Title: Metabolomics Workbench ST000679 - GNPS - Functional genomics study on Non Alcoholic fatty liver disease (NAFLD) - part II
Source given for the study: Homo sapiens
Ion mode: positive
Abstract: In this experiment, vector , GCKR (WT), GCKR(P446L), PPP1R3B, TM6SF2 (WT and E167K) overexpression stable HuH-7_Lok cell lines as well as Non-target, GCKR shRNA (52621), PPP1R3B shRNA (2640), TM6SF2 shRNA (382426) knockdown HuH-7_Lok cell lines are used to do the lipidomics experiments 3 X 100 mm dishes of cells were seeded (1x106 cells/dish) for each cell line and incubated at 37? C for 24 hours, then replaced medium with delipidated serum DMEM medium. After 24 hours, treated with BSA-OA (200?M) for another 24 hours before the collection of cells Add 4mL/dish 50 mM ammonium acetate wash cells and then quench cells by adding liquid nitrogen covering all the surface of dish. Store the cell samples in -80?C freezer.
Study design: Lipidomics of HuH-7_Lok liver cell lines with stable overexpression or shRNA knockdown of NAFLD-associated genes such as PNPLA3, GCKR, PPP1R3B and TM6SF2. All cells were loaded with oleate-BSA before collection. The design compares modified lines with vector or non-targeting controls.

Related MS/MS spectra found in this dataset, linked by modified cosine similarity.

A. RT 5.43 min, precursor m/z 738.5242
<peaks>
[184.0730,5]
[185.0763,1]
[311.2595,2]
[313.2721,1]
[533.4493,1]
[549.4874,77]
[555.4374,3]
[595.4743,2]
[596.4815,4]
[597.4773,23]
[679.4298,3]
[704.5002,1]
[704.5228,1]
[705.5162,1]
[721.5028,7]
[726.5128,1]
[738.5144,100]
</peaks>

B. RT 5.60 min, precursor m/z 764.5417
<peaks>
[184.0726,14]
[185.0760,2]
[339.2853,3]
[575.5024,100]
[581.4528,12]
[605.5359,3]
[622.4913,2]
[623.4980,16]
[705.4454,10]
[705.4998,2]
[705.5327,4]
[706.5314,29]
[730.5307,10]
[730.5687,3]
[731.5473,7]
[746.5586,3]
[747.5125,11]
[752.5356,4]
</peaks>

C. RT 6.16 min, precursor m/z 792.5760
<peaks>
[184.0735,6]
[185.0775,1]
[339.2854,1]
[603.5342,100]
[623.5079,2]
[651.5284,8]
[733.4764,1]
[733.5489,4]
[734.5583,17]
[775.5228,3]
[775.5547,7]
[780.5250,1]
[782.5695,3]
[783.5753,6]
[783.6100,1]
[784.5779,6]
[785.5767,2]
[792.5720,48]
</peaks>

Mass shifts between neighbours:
C = B +C2H4 (28.0344)
B = A +C2H2 (26.0175)

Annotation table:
C: phosphatidylglycerol (or its isomer BMP); PG 36:2; C42H79O10P; [M+NH4]+. Only the total of carbons and double bonds is known.
B: phosphatidylglycerol (or its isomer BMP); PG 34:2; C40H75O10P; [M+NH4]+. Only the total of carbons and double bonds is known.
A: Main product ions: 721.5028 C38H74O10P+, 597.4773 C35H65O7+, 549.4874 C35H65O4+. Lipid: PG 32:1 (C38H73O10P, [M+NH4]+). Only the total of carbons and double bonds is known.
